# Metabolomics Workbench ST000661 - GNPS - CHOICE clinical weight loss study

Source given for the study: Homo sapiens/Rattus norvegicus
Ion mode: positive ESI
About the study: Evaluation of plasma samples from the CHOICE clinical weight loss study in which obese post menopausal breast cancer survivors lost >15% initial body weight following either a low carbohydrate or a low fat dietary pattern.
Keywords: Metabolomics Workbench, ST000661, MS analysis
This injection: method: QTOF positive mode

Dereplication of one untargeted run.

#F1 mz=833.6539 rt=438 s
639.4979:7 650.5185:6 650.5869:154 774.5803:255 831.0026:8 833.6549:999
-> Lipid SM 42:3;O2 (C47H91N2O6P, [M+Na]+); chains and positions are not fixed. Confidence 0.97.
Annotated peaks: 774.5803 = C44H82NNaO6P+ (C3H9N lost) | 833.6549 = precursor

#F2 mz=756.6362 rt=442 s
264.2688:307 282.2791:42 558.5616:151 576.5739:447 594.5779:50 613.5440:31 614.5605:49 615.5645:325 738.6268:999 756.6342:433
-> Fragments are those of a hexosylceramide. Mass fits HexCer 18:1;O2/20:0, C44H85NO8, as [M+H]+.
Annotated peaks: 264.2688 = C18H34N+ | 282.2791 = C18H36NO+ | 558.5616 = C38H72NO+ | 576.5739 = C38H74NO2+ | 738.6268 = C44H84NO7+ (H2O lost) | 756.6342 = precursor

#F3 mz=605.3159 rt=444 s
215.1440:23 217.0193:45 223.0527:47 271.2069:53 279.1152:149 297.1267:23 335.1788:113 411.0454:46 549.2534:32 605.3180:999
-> [M+H]+ of C33H50O6P2. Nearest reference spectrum Bis (2,4-di-tert-butylphenyl) pentaerythritol diphosphite, CC(C)(C)c1ccc(OP2OCC3(CO2)COP(Oc2ccc(C(C)(C)C)cc2C(C)(C)C)OC3)c(C(C)(C)C)c1; the fit is partial, so an isomer is as likely.
Annotated peaks: 215.1440 = C15H19O+ | 223.0527 = C11H12O3P+ | 271.2069 = C19H27O+ | 279.1152 = C15H20O3P+ | 335.1788 = C19H28O3P+ | 605.3180 = precursor

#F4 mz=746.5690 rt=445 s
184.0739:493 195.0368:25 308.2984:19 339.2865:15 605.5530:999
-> Composition C41H81NO8P+; not identified further. Class: Glycerophospholipids. Confidence 1.00.
Annotated peaks: 184.0739 = C5H15NO4P+ | 605.5530 = C39H73O4+

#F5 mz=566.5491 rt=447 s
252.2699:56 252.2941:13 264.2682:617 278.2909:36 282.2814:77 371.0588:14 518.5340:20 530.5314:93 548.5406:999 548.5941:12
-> ceramide; Cer 18:1;O2/18:0; C36H71NO3; [M+H]+. Double-bond positions are not determined.
Annotated peaks: 252.2699 = C17H34N+ | 264.2682 = C18H34N+ | 282.2814 = C18H36NO+ | 530.5314 = C36H68NO+ (2 H2O lost) | 548.5406 = C36H70NO2+ (H2O lost)

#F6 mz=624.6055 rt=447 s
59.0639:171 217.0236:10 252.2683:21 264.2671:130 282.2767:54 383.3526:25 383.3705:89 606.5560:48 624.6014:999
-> Unassigned.

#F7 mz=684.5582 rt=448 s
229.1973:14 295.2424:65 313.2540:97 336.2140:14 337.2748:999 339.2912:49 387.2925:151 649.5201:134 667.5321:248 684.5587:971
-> Level 3: DG 18:2_22:5 | C43H70O5 | [M+NH4]+. Double-bond positions are not determined.
Annotated peaks: 295.2424 = C22H31+ | 313.2540 = C22H33O+ | 337.2748 = C21H37O3+ | 339.2912 = C21H39O3+ | 387.2925 = C25H39O3+ | 649.5201 = C43H69O4+ (H2O + NH3 lost) | 667.5321 = C43H71O5+ (NH3 lost) | 684.5587 = precursor

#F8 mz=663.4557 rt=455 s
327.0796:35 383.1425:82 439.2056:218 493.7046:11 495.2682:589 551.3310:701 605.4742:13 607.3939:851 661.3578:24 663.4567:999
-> [M+H]+ of Tris(2,4-di-tert-butylphenyl)phosphate (C42H63O4P); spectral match. CC(C)(C)c1ccc(OP(=O)(Oc2ccc(C(C)(C)C)cc2C(C)(C)C)Oc2ccc(C(C)(C)C)cc2C(C)(C)C)c(C(C)(C)C)c1 No standard was run, so an isomer is possible. Compound class: Organic acids and derivatives > Organic phosphoric acids and derivatives.
Annotated peaks: 383.1425 = C22H24O4P+ | 439.2056 = C26H32O4P+ | 495.2682 = C30H40O4P+ | 551.3310 = C34H48O4P+ | 607.3939 = C38H56O4P+ (C4H8 lost) | 663.4567 = precursor

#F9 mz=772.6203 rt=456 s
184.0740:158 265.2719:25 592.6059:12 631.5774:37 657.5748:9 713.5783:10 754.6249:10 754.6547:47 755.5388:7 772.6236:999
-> Level 3: PC O-36:2 | C44H86NO7P | [M+H]+. Sum composition; the individual chains are not resolved.
Annotated peaks: 184.0740 = C5H15NO4P+ | 592.6059 = C39H78NO2+ | 772.6236 = precursor

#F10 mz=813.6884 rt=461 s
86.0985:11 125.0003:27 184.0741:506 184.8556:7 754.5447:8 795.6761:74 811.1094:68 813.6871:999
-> Level 3: SM 42:2;O2 | C47H93N2O6P | [M+H]+. Sum composition; the individual chains are not resolved.
Annotated peaks: 125.0003 = C2H6O4P+ | 184.0741 = C5H15NO4P+ | 795.6761 = C47H92N2O5P+ (H2O lost) | 813.6871 = precursor

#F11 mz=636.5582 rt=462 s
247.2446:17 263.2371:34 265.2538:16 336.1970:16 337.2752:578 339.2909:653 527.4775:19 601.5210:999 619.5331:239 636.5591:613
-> Fragments are those of a diacylglycerol. Mass fits DG 18:1_18:2, C39H70O5, as [M+NH4]+. Chain lengths come from the fragments; sn-positions and double-bond positions are open.
Annotated peaks: 337.2752 = C21H37O3+ | 339.2909 = C21H39O3+ | 601.5210 = C39H69O4+ (H2O + NH3 lost) | 619.5331 = C39H71O5+ (NH3 lost) | 636.5591 = precursor

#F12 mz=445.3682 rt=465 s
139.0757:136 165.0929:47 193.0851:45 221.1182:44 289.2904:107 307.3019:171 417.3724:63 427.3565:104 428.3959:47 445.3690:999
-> Ion formula probably C29H49O3+. Confidence 0.88.
Annotated peaks: 139.0757 = C8H11O2+ | 221.1182 = C13H17O3+ | 289.2904 = C21H37+ | 307.3019 = C21H39O+ | 417.3724 = C28H49O2+ (CO lost) | 427.3565 = C29H47O2+ (H2O lost) | 445.3690 = precursor

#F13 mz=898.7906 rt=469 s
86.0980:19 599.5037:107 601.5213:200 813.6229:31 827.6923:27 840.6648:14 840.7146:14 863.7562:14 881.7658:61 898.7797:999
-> triacylglycerol; TG 54:5; C57H100O6; [M+NH4]+. Sum composition; the individual chains are not resolved.
Annotated peaks: 599.5037 = C39H67O4+ | 601.5213 = C39H69O4+ | 840.7146 = C53H94NO6+ (C4H10 lost) | 863.7562 = C57H99O5+ (H2O + NH3 lost) | 881.7658 = C57H101O6+ (NH3 lost) | 898.7797 = precursor

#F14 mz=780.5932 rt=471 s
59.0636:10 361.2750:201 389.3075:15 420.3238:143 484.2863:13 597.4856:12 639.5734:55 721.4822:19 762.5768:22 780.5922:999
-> Likely formula C45H82NO7P ([M+H]+, ion C45H83NO7P+). Class: Glycerophospholipids. Confidence 1.00.
Annotated peaks: 361.2750 = C23H37O3+ | 389.3075 = C25H41O3+ | 420.3238 = C22H47NO4P+ | 484.2863 = C25H43NO6P+ | 597.4856 = C32H70O7P+ | 639.5734 = C43H75O3+ | 780.5922 = precursor

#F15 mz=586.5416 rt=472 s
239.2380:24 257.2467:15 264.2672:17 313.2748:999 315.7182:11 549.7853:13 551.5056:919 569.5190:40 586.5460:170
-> DG 16:0_16:0, C35H68O5, [M+NH4]+; diacylglycerol by its class-specific fragments. The spectrum gives chain length, not branching or attachment site.
Annotated peaks: 313.2748 = C19H37O3+ | 551.5056 = C35H67O4+ (H2O + NH3 lost) | 586.5460 = precursor

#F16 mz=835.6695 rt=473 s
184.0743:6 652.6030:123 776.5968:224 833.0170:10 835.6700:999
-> Lipid SM 42:2;O2 (C47H93N2O6P, [M+Na]+); chains and positions are not fixed. Confidence 0.99.
Annotated peaks: 776.5968 = C44H84NNaO6P+ (C3H9N lost) | 835.6700 = precursor

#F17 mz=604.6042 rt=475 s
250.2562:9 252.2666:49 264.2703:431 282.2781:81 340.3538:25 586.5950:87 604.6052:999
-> Composition C40H78NO2+; not identified further. Class: Sphingolipids. Confidence 1.00.
Annotated peaks: 264.2703 = C18H34N+ | 586.5950 = C40H76NO+ (H2O lost) | 604.6052 = precursor

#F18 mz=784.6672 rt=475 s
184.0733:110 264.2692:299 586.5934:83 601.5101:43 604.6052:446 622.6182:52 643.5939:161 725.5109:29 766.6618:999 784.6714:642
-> Likely formula C46H89NO8 ([M+H]+, ion C46H90NO8+). Class: Sphingolipids. Confidence 0.99.
Annotated peaks: 184.0733 = C9H12O4+• | 264.2692 = C18H34N+ | 586.5934 = C40H76NO+ | 604.6052 = C40H78NO2+ | 622.6182 = C40H80NO3+ | 766.6618 = C46H88NO7+ (H2O lost) | 784.6714 = precursor

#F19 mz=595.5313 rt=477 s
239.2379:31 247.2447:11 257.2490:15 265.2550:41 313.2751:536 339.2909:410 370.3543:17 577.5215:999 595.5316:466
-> Ion formula probably C37H71O5+.
Annotated peaks: 313.2751 = C19H37O3+ | 339.2909 = C21H39O3+ | 577.5215 = C37H69O4+ (H2O lost) | 595.5316 = precursor

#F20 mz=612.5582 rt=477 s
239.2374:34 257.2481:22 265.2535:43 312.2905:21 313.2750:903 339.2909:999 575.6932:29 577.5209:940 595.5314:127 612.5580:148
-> Fragments are those of a diacylglycerol. Mass fits DG 16:0_18:1, C37H70O5, as [M+NH4]+.
Annotated peaks: 265.2535 = C18H33O+ | 313.2750 = C19H37O3+ | 339.2909 = C21H39O3+ | 577.5209 = C37H69O4+ (H2O + NH3 lost) | 595.5314 = C37H71O5+ (NH3 lost) | 612.5580 = precursor

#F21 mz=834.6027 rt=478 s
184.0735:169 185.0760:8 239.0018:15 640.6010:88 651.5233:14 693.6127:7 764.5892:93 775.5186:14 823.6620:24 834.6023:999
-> Lipid: PC 40:6 (C48H84NO8P, [M+H]+).
Annotated peaks: 184.0735 = C5H15NO4P+ | 834.6023 = precursor

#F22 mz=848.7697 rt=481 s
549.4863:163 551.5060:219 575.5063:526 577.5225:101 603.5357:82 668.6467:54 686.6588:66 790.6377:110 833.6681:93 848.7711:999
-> Level 3: TG 50:2 | C53H98O6 | [M+NH4]+.
Annotated peaks: 549.4863 = C35H65O4+ | 551.5060 = C35H67O4+ | 575.5063 = C37H67O4+ | 577.5225 = C37H69O4+ | 603.5357 = C39H71O4+ | 668.6467 = C46H84O2+• | 686.6588 = C46H86O3+• | 848.7711 = precursor

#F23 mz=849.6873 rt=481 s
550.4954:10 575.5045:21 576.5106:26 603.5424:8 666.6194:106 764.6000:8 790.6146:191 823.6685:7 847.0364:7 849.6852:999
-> Lipid SM 43:2;O2 (C48H95N2O6P, [M+Na]+); chains and positions are not fixed. Confidence 0.97.
Annotated peaks: 790.6146 = C45H86NNaO6P+ (C3H9N lost) | 849.6852 = precursor

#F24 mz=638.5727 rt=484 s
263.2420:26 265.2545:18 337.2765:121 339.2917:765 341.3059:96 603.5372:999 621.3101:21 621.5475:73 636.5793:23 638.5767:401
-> Level 3: DG 18:1_18:1 | C39H72O5 | [M+NH4]+. Double-bond positions are not determined.
Annotated peaks: 337.2765 = C21H37O3+ | 339.2917 = C21H39O3+ | 341.3059 = C21H41O3+ | 603.5372 = C39H71O4+ (H2O + NH3 lost) | 621.5475 = C39H73O5+ (NH3 lost) | 638.5767 = precursor

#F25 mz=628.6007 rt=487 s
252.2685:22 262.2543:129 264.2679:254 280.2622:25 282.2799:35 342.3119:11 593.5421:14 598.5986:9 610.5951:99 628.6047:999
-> [M+H-H2O]+ of Cer 42:3;O2, C42H79NO3 (rule-based lipid annotation). Only the total of carbons and double bonds is known.
Annotated peaks: 252.2685 = C17H34N+ | 262.2543 = C18H32N+ | 264.2679 = C18H34N+ | 282.2799 = C18H36NO+ | 610.5951 = C42H76NO+ (H2O lost) | 628.6047 = precursor

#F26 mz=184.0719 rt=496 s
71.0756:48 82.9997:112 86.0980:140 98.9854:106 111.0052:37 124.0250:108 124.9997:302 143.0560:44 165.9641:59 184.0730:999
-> Unknown.

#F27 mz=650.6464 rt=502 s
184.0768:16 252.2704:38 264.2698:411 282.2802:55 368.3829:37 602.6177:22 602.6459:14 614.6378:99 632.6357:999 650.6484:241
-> ceramide; Cer 18:1;O2/24:0; C42H83NO3; [M+H]+. Double-bond positions are not determined.
Annotated peaks: 264.2698 = C18H34N+ | 282.2802 = C18H36NO+ | 632.6357 = C42H82NO2+ (H2O lost) | 650.6484 = precursor

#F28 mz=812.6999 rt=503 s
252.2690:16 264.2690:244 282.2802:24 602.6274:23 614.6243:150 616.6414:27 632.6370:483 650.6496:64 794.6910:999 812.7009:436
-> Likely formula C48H93NO8 ([M+H]+, ion C48H94NO8+). Class: Sphingolipids. Confidence 1.00.
Annotated peaks: 264.2690 = C18H34N+ | 614.6243 = C42H80NO+ | 632.6370 = C42H82NO2+ | 650.6496 = C42H84NO3+ | 794.6910 = C48H92NO7+ (H2O lost) | 812.7009 = precursor

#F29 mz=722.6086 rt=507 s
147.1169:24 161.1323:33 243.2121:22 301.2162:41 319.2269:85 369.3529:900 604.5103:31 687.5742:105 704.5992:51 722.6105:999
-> Lipid CE 20:4;O2 (C47H76O4, [M+NH4]+); chains and positions are not fixed. Confidence 0.93.
Annotated peaks: 301.2162 = C20H29O2+ | 319.2269 = C20H31O3+ | 369.3529 = C27H45+ | 687.5742 = C47H75O3+ (H2O + NH3 lost) | 704.5992 = C47H78NO3+ (H2O lost) | 722.6105 = precursor

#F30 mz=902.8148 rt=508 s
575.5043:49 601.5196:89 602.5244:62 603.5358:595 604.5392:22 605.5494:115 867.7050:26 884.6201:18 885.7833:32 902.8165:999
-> Level 3: TG 54:3 | C57H104O6 | [M+NH4]+.
Annotated peaks: 575.5043 = C37H67O4+ | 601.5196 = C39H69O4+ | 603.5358 = C39H71O4+ | 605.5494 = C39H73O4+ | 902.8165 = precursor

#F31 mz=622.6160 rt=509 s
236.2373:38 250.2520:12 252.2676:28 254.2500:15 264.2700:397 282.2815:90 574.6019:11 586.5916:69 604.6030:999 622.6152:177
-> Fragments are those of a ceramide. Mass fits Cer 18:1;O2/22:0, C40H79NO3, as [M+H]+.
Annotated peaks: 264.2700 = C18H34N+ | 282.2815 = C18H36NO+ | 586.5916 = C40H76NO+ (2 H2O lost) | 604.6030 = C40H78NO2+ (H2O lost) | 622.6152 = precursor

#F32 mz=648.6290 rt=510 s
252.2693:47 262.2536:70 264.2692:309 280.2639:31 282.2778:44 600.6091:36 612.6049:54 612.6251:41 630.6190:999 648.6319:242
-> Lipid: Cer 18:1;O2/24:1 (C42H81NO3, [M+H]+). Double-bond positions are not determined.
Annotated peaks: 252.2693 = C17H34N+ | 262.2536 = C18H32N+ | 264.2692 = C18H34N+ | 630.6190 = C42H80NO2+ (H2O lost) | 648.6319 = precursor

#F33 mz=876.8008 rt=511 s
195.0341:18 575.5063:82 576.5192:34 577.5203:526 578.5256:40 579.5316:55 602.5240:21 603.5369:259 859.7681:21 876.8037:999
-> [M+NH4]+ of TG 52:2, C55H102O6 (rule-based lipid annotation). Only the total of carbons and double bonds is known.
Annotated peaks: 575.5063 = C37H67O4+ | 576.5192 = C33H70NO6+ | 577.5203 = C37H69O4+ | 603.5369 = C39H71O4+ | 876.8037 = precursor

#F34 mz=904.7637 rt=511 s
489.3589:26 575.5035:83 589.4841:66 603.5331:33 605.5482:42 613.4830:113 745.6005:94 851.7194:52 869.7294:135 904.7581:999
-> Likely formula C55H98O8 ([M+NH4]+, ion C55H102NO8+). Class: Glycerolipids. Confidence 0.95.
Annotated peaks: 489.3589 = C30H49O5+ | 575.5035 = C37H67O4+ | 589.4841 = C37H65O5+ | 603.5331 = C39H71O4+ | 745.6005 = C46H81O7+ | 851.7194 = C55H95O6+ (2 H2O + NH3 lost) | 869.7294 = C55H97O7+ (H2O + NH3 lost) | 904.7581 = precursor

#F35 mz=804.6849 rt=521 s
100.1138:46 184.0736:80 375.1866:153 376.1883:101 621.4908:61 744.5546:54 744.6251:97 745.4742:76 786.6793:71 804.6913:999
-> [M+H]+ of PC O-38:0, C46H94NO7P (rule-based lipid annotation). Only the total of carbons and double bonds is known.
Annotated peaks: 184.0736 = C5H15NO4P+ | 621.4908 = C34H70O7P+ | 744.6251 = C43H87NO6P+ (C3H8O lost) | 786.6793 = C46H93NO6P+ (H2O lost) | 804.6913 = precursor

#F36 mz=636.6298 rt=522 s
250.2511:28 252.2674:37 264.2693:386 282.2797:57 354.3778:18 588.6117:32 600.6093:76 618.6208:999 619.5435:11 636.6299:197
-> Cer 18:1;O2/23:0, C41H81NO3, [M+H]+; ceramide by its class-specific fragments. Double-bond positions are not determined.
Annotated peaks: 264.2693 = C18H34N+ | 282.2797 = C18H36NO+ | 600.6093 = C41H78NO+ (2 H2O lost) | 618.6208 = C41H80NO2+ (H2O lost) | 636.6299 = precursor

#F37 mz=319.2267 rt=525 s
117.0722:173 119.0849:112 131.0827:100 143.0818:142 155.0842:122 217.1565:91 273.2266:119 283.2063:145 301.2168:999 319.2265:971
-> Composition C20H31O3+; not identified further. Confidence 1.00.
Annotated peaks: 119.0849 = C9H11+ | 283.2063 = C20H27O+ (2 H2O lost) | 301.2168 = C20H29O2+ (H2O lost) | 319.2265 = precursor

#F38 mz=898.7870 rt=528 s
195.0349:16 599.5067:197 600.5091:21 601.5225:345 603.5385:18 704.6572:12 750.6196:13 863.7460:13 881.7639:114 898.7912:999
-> Lipid: TG 54:5 (C57H100O6, [M+NH4]+). Sum composition; the individual chains are not resolved.
Annotated peaks: 599.5067 = C39H67O4+ | 601.5225 = C39H69O4+ | 603.5385 = C39H71O4+ | 881.7639 = C57H101O6+ (NH3 lost) | 898.7912 = precursor
